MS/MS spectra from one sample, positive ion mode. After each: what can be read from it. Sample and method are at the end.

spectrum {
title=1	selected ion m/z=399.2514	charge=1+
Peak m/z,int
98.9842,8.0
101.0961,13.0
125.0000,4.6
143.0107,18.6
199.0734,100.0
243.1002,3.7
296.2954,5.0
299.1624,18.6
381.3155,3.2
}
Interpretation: C18H39O7P, [M+H]+: Tri(butoxyethyl)phosphate or an isomer (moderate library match). CCCCOCCOP(=O)(OCCOCCCC)OCCOCCCC. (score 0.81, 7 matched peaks). Retention time: 25.0 min.
Peak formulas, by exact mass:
98.9842 = H4O4P+
101.0961 = C6H13O+
125.0000 = C2H6O4P+
143.0107 = C2H8O5P+
199.0734 = C6H16O5P+
243.1002 = C8H20O6P+
299.1624 = C12H28O6P+

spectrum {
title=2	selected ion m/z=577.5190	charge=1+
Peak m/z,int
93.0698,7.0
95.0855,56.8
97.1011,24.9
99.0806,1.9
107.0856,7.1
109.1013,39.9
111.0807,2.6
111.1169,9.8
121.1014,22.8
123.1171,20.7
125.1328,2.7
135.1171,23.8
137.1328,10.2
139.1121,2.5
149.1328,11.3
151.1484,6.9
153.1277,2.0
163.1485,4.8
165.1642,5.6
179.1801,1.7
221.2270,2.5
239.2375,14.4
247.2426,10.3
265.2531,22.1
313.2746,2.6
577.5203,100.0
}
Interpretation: The ion is C37H69O4+. Class: Glycerolipids. Retention time: 23.4 min.
Peak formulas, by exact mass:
93.0698 = C7H9+
95.0855 = C7H11+
97.1011 = C7H13+
107.0856 = C8H11+
109.1013 = C8H13+
111.0807 = C7H11O+
111.1169 = C8H15+
121.1014 = C9H13+
123.1171 = C9H15+
125.1328 = C9H17+
135.1171 = C10H15+
137.1328 = C10H17+
139.1121 = C9H15O+
149.1328 = C11H17+
151.1484 = C11H19+
163.1485 = C12H19+
165.1642 = C12H21+
221.2270 = C16H29+
239.2375 = C16H31O+
247.2426 = C18H31+
265.2531 = C18H33O+
313.2746 = C19H37O3+
577.5203 = C37H69O4+ precursor

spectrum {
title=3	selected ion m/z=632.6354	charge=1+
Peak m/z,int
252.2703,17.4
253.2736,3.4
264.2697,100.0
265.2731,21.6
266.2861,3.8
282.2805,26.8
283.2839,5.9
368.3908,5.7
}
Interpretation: Cer 18:1;O2/24:0, C42H83NO3, [M+H-H2O]+; ceramide by its class-specific fragments. Retention time: 25.2 min.
Peak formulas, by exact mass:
252.2703 = C17H34N+
264.2697 = C18H34N+
282.2805 = C18H36NO+
368.3908 = C24H50NO+

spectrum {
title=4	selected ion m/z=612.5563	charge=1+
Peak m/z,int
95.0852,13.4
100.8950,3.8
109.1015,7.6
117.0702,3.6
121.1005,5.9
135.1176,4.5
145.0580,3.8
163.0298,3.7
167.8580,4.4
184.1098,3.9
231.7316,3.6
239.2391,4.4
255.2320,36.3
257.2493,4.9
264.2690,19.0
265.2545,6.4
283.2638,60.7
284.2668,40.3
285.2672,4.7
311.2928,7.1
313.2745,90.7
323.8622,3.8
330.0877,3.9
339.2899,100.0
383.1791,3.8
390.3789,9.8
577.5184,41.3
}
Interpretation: Lipid: DG 16:0_18:1 (C37H70O5, [M+NH4]+). Retention time: 23.3 min.
Peak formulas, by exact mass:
95.0852 = C7H11+
109.1015 = C8H13+
121.1005 = C9H13+
135.1176 = C10H15+
255.2320 = C16H31O2+
264.2690 = C18H34N+
265.2545 = C18H33O+
283.2638 = C18H35O2+
313.2745 = C19H37O3+
339.2899 = C21H39O3+
577.5184 = C37H69O4+ (H2O + NH3 lost)

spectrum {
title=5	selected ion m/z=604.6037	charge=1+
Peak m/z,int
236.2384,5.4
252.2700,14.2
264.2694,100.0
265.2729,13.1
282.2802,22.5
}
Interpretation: Fragments are those of a ceramide. Mass fits Cer 18:1;O2/22:0, C40H79NO3, as [M+H-H2O]+. Retention time: 24.5 min.
Peak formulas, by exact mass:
236.2384 = C16H30N+
252.2700 = C17H34N+
264.2694 = C18H34N+
282.2802 = C18H36NO+

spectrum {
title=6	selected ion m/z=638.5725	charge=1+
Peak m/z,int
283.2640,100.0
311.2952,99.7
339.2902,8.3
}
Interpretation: Likely formula C39H72O5 ([M+NH4]+, ion C39H76NO5+). Class: Glycerolipids. Retention time: 23.3 min.
Peak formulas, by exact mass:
283.2640 = C18H35O2+
311.2952 = C20H39O2+
339.2902 = C21H39O3+

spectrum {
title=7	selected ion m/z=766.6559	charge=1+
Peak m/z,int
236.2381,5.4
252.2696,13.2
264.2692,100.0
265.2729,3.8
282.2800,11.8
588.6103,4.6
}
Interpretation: Likely formula C46H89NO8 ([M+H-H2O]+, ion C46H88NO7+). Retention time: 23.5 min.
Peak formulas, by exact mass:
236.2381 = C16H30N+
252.2696 = C17H34N+
264.2692 = C18H34N+
282.2800 = C18H36NO+
588.6103 = C40H78NO+

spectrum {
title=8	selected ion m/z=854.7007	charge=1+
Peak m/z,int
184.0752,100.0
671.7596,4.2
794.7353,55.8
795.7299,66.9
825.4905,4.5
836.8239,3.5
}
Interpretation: [M+H]+ of PC O-42:3, C50H96NO7P (rule-based lipid annotation). Only the total of carbons and double bonds is known. Retention time: 24.1 min.
Peak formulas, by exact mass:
184.0752 = C12H10NO+

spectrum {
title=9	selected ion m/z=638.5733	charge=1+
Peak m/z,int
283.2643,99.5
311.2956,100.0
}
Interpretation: Likely formula C39H72O5 ([M+NH4]+, ion C39H76NO5+). Retention time: 23.5 min.
Peak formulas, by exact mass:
283.2643 = C18H35O2+
311.2956 = C20H39O2+

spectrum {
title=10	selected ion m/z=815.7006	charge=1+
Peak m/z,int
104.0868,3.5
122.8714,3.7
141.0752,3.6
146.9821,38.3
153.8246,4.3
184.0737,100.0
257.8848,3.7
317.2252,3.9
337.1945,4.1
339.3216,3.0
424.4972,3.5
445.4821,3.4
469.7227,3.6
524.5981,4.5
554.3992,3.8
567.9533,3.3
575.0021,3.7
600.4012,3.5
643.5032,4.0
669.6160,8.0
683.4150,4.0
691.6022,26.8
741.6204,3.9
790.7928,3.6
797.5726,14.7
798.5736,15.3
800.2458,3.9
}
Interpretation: [M+H]+ of SM 42:1;O2, C47H95N2O6P. Retention time: 24.0 min.
Peak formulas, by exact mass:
184.0737 = C5H15NO4P+
691.6022 = C40H84O6P+

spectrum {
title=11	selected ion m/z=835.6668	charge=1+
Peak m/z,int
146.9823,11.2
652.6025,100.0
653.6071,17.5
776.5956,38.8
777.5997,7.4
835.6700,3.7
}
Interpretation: [M+Na]+ of SM 42:2;O2, C47H93N2O6P. Retention time: 23.4 min.
Peak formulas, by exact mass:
146.9823 = C2H5NaO4P+
776.5956 = C44H84NNaO6P+ (C3H9N lost)
835.6700 = C47H93N2NaO6P+ precursor

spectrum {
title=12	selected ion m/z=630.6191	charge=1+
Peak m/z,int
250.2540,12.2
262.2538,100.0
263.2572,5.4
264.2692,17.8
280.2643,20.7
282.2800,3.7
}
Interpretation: The ion is C42H80NO2+. Class: Fatty Acyls. Retention time: 24.6 min.
Peak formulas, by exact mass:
250.2540 = C17H32N+
262.2538 = C18H32N+
264.2692 = C18H34N+
280.2643 = C18H34NO+

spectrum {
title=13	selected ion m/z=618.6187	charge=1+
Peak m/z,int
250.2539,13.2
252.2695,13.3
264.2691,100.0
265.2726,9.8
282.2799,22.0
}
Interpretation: Cer 18:1;O2/23:0, C41H81NO3, [M+H-H2O]+; ceramide by its class-specific fragments. Retention time: 24.9 min.
Peak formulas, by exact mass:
250.2539 = C17H32N+
252.2695 = C17H34N+
264.2691 = C18H34N+
282.2799 = C18H36NO+

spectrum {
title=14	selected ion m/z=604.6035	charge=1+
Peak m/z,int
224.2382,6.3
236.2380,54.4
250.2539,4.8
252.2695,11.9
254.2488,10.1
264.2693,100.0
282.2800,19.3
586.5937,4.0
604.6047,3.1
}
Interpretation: ceramide; Cer 40:1;O2; C40H79NO3; [M+H-H2O]+. Only the total of carbons and double bonds is known. Retention time: 24.6 min.
Peak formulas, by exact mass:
224.2382 = C15H30N+
236.2380 = C16H30N+
250.2539 = C17H32N+
252.2695 = C17H34N+
254.2488 = C16H32NO+
264.2693 = C18H34N+
282.2800 = C18H36NO+
604.6047 = C40H78NO2+ precursor

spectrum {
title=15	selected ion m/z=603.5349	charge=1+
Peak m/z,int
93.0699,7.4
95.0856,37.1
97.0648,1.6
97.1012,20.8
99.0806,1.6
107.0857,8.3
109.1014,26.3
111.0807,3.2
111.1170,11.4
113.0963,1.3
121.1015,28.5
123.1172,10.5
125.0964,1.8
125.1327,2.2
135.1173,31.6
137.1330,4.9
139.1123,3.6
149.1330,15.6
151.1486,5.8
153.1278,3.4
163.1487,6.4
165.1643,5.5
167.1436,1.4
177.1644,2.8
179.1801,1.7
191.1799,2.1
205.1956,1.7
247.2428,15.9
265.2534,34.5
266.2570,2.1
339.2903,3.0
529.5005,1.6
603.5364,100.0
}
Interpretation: Likely formula C39H72O5 ([M+H-H2O]+, ion C39H71O4+). Retention time: 23.3 min.
Peak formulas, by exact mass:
93.0699 = C7H9+
95.0856 = C7H11+
97.0648 = C6H9O+
97.1012 = C7H13+
99.0806 = C6H11O+
107.0857 = C8H11+
109.1014 = C8H13+
111.0807 = C7H11O+
111.1170 = C8H15+
121.1015 = C9H13+
123.1172 = C9H15+
125.0964 = C8H13O+
125.1327 = C9H17+
135.1173 = C10H15+
137.1330 = C10H17+
139.1123 = C9H15O+
149.1330 = C11H17+
151.1486 = C11H19+
153.1278 = C10H17O+
163.1487 = C12H19+
165.1643 = C12H21+
177.1644 = C13H21+
179.1801 = C13H23+
191.1799 = C14H23+
205.1956 = C15H25+
247.2428 = C18H31+
265.2534 = C18H33O+
339.2903 = C21H39O3+
529.5005 = C36H65O2+ (C3H6O2 lost)
603.5364 = C39H71O4+ precursor

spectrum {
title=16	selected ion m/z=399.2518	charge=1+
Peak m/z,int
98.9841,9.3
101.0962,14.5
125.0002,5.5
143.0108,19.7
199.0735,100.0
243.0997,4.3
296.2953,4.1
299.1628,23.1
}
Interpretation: Formula C18H39O7P, ion [M+H]+. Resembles Tri(butoxyethyl)phosphate (C(CC)COCCOP(=O)(OCCOCCCC)OCCOCCCC) but not peak for peak; possibly an isomer. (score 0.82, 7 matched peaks). Retention time: 24.6 min.
Peak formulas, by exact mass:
98.9841 = H4O4P+
101.0962 = C6H13O+
125.0002 = C2H6O4P+
143.0108 = C2H8O5P+
199.0735 = C6H16O5P+
243.0997 = C8H20O6P+
299.1628 = C12H28O6P+

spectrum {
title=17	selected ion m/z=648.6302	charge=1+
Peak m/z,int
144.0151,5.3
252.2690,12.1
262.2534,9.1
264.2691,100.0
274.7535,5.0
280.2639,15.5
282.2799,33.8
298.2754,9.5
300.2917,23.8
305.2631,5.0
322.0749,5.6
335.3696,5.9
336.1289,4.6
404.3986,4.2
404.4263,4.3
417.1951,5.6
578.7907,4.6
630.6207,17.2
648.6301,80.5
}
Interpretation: ceramide; Cer 18:1;O2/24:1; C42H81NO3; [M+H]+. Double-bond positions are not determined. Retention time: 24.5 min.
Peak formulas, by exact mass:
252.2690 = C17H34N+
262.2534 = C18H32N+
264.2691 = C18H34N+
280.2639 = C18H34NO+
282.2799 = C18H36NO+
298.2754 = C18H36NO2+
300.2917 = C18H38NO2+
404.4263 = C28H54N+
630.6207 = C42H80NO2+ (H2O lost)
648.6301 = C42H82NO3+ precursor

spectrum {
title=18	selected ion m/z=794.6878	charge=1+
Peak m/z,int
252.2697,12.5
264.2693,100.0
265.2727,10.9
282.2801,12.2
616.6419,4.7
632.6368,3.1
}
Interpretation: Likely formula C48H93NO8 ([M+H-H2O]+, ion C48H92NO7+). Retention time: 24.4 min.
Peak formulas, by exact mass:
252.2697 = C17H34N+
264.2693 = C18H34N+
282.2801 = C18H36NO+
616.6419 = C42H82NO+

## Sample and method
MS platform: LTQ Velos ETD
Preparation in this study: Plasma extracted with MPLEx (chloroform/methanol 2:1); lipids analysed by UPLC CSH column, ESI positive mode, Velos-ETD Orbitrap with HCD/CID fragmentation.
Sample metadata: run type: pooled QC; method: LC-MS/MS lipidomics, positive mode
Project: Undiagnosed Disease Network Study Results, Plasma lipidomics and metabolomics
